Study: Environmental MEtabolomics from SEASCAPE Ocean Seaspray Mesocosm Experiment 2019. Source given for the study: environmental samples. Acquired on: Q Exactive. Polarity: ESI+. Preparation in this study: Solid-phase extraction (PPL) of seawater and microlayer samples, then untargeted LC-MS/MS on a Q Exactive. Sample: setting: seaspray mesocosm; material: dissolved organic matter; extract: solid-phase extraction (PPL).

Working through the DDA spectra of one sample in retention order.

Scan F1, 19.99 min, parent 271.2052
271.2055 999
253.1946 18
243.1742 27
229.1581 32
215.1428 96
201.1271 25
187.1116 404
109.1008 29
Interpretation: Composition C19H27O+; not identified further.
Peak formulas, by exact mass: 271.2055 precursor; 253.1946 C19H25+ loss of H2O; 243.1742 C17H23O+ loss of C2H4; 229.1581 C16H21O+ loss of C3H6; 215.1428 C15H19O+ loss of C4H8; 201.1271 C14H17O+ loss of C5H10; 187.1116 C13H15O+ loss of C6H12; 109.1008 C8H13+ loss of C11H14O

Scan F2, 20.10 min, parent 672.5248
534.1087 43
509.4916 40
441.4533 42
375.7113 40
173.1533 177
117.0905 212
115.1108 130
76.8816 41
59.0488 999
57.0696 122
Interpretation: Likely formula C34H70O11 ([M+NH4]+, ion C34H74NO11+).
Peak formulas, by exact mass: 509.4916 C33H65O3+ loss of CH9NO8; 173.1533 C10H21O2+; 117.0905 C6H13O2+; 115.1108 C7H15O+; 59.0488 C3H7O+; 57.0696 C4H9+
Chance of each structure for C34H70O11 [M+NH4]+: CCCCOC(C)COC(C)COC(C)COC(C)COC(C)COC(C)COC(C)COC(C)COC(C)COC(C)CO (20%); CCCCOCC(C)OCC(C)OCC(C)OCC(C)OCC(C)OCC(C)OCC(C)OCC(C)OCC(C)OCC(C)O (in silico) (18%); other (62%)

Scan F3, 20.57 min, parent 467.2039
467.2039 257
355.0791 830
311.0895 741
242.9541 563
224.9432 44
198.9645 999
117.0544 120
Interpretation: Unknown.

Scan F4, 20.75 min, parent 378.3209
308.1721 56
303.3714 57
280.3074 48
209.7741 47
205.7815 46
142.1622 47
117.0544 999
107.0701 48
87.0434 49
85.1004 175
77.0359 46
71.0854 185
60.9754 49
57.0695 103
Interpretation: Likely formula C20H40O5 ([M+NH4]+, ion C20H44NO5+).
Peak formulas, by exact mass: 117.0544 C5H9O3+; 107.0701 C4H11O3+; 87.0434 C4H7O2+; 85.1004 C6H13+; 71.0854 C5H11+; 57.0695 C4H9+
Chance of each structure for C20H40O5 [M+NH4]+: methyl 2-[2-(2-tridecoxyethoxy)ethoxy]acetate, CCCCCCCCCCCCCOCCOCCOCC(=O)OC (30%); 3-[2-(2-tridecoxyethoxy)ethoxy]propanoic acid, CCCCCCCCCCCCCOCCOCCOCCC(=O)O (4%); other (66%)

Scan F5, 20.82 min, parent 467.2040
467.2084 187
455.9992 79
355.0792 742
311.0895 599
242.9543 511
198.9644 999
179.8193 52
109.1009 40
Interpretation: No annotation.

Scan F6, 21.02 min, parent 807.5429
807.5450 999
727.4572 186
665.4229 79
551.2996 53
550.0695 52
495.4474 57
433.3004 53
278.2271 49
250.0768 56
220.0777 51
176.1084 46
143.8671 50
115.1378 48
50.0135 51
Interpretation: No annotation.

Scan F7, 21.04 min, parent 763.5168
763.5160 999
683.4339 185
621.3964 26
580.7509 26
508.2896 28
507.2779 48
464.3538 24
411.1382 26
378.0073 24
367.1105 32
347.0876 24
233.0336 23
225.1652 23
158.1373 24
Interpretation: No confident match or formula.

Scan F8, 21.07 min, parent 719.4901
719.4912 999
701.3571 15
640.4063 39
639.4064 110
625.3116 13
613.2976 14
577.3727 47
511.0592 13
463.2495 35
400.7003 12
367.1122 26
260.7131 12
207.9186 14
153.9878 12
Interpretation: Unassigned.

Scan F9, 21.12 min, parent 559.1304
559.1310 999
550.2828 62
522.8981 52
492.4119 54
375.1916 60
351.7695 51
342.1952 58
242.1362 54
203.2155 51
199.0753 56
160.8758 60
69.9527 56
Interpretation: Unknown.

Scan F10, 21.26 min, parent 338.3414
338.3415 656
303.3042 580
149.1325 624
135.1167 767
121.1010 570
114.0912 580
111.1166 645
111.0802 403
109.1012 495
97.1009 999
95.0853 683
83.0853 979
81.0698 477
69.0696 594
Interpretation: C22H43NO, seen as [M+H]+: FA 22:1 amide.
Peak formulas, by exact mass: 338.3415 precursor; 303.3042 C22H39+ loss of H2O + NH3; 149.1325 C11H17+ loss of C11H27NO; 135.1167 C10H15+; 121.1010 C9H13+; 114.0912 C6H12NO+; 111.1166 C8H15+; 111.0802 C7H11O+; 109.1012 C8H13+; 97.1009 C7H13+; 95.0853 C7H11+; 83.0853 C6H11+; 81.0698 C6H9+; 69.0696 C5H9+

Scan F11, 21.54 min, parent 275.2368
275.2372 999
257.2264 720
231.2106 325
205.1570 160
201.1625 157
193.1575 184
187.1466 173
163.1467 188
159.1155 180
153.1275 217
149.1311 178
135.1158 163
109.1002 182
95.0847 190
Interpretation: Composition C19H31O+; not identified further.
Peak formulas, by exact mass: 275.2372 precursor; 257.2264 C19H29+ loss of H2O; 231.2106 C17H27+ loss of C2H4O; 201.1625 C15H21+ loss of C4H10O; 193.1575 C13H21O+ loss of C6H10; 159.1155 C12H15+ loss of C7H16O; 153.1275 C10H17O+ loss of C9H14; 135.1158 C10H15+ loss of C9H16O; 109.1002 C8H13+ loss of C11H18O; 95.0847 C7H11+ loss of C12H20O

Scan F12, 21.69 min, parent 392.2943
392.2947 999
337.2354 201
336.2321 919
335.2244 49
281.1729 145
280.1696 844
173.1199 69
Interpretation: Likely formula C27H37NO ([M+H]+, ion C27H38NO+).
Peak formulas, by exact mass: 392.2947 precursor; 336.2321 C23H30NO+ loss of C4H8; 280.1696 C19H22NO+ loss of C8H16

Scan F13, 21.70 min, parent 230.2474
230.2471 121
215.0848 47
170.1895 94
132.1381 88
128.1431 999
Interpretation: Composition C14H32NO+; not identified further.
Peak formulas, by exact mass: 230.2471 precursor; 170.1895 C11H24N+ loss of C3H8O; 132.1381 C7H18NO+ loss of C7H14; 128.1431 C8H18N+ loss of C6H14O

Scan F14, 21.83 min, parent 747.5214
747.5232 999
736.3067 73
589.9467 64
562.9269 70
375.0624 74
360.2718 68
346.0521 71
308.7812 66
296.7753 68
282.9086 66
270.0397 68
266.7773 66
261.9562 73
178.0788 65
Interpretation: Unknown.

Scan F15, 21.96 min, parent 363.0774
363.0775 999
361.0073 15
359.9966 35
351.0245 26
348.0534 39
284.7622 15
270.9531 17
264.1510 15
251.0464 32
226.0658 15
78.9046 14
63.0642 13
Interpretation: No confident match or formula.

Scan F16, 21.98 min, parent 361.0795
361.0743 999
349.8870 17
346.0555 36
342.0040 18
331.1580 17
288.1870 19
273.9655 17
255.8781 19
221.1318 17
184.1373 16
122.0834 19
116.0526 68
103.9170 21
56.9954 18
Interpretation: Unknown.

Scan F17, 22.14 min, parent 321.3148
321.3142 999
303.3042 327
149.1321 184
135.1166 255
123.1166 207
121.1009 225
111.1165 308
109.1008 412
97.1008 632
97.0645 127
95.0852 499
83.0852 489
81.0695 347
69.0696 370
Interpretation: Composition C22H41O+; not identified further. Class: Fatty Acyls.
Peak formulas, by exact mass: 321.3142 precursor; 303.3042 C22H39+ loss of H2O; 149.1321 C11H17+ loss of C11H24O; 135.1166 C10H15+ loss of C12H26O; 123.1166 C9H15+ loss of C13H26O; 121.1009 C9H13+; 111.1165 C8H15+; 109.1008 C8H13+; 97.1008 C7H13+; 97.0645 C6H9O+; 95.0852 C7H11+; 83.0852 C6H11+; 81.0695 C6H9+; 69.0696 C5H9+

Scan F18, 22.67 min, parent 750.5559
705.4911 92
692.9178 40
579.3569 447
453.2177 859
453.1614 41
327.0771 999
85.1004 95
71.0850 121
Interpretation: Not annotated.

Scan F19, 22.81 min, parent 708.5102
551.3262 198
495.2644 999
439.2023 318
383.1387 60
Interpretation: Not annotated.

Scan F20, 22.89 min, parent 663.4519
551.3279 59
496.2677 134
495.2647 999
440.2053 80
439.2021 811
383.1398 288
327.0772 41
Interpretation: No confident match or formula.

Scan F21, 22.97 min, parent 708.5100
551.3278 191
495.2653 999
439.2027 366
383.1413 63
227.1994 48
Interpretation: Unassigned.

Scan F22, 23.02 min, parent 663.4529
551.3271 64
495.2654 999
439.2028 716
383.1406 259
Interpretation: No annotation.

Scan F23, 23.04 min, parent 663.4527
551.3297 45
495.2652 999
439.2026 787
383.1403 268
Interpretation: Unknown.

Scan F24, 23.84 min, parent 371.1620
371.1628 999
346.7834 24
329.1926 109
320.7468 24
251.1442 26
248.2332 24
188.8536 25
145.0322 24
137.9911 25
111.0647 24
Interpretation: No annotation.

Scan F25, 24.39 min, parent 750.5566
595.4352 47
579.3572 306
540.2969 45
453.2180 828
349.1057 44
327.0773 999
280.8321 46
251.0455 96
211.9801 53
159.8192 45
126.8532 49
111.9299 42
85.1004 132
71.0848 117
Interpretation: Unknown.

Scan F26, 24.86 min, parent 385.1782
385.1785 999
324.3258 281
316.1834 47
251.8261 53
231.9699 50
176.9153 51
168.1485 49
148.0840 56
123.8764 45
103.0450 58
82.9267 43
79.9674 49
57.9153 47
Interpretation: No annotation.

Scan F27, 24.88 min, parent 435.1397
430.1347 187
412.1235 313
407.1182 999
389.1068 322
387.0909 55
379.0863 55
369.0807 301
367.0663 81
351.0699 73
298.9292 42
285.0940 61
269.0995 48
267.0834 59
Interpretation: No confident match or formula.

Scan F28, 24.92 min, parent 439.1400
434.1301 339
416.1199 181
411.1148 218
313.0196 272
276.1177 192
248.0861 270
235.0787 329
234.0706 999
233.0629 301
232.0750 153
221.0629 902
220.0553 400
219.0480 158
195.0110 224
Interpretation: No confident match or formula.

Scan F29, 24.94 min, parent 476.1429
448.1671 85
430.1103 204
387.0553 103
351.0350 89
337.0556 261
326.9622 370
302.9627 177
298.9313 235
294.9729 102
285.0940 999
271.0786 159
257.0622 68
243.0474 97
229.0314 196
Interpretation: No confident match or formula.

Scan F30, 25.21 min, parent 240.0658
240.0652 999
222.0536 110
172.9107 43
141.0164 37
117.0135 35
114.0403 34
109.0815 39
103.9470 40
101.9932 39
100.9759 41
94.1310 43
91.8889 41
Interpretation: No confident match or formula.

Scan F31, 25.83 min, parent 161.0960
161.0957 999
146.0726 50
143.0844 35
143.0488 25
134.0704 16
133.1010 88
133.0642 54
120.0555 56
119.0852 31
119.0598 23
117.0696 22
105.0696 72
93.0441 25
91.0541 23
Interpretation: Composition C11H13O+; not identified further.
Peak formulas, by exact mass: 161.0957 precursor; 146.0726 C10H10O+•; 143.0844 C11H11+ loss of H2O; 133.1010 C10H13+ loss of CO; 133.0642 C9H9O+ loss of C2H4; 119.0852 C9H11+ loss of C2H2O; 117.0696 C9H9+ loss of C2H4O; 105.0696 C8H9+ loss of C3H4O; 91.0541 C7H7+ loss of C4H6O

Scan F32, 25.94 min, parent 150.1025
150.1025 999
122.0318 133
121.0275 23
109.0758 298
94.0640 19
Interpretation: Composition C8H12N3+; not identified further.
Peak formulas, by exact mass: 150.1025 precursor; 109.0758 C6H9N2+ loss of C2H3N; 94.0640 C6H8N+ loss of C2H4N2
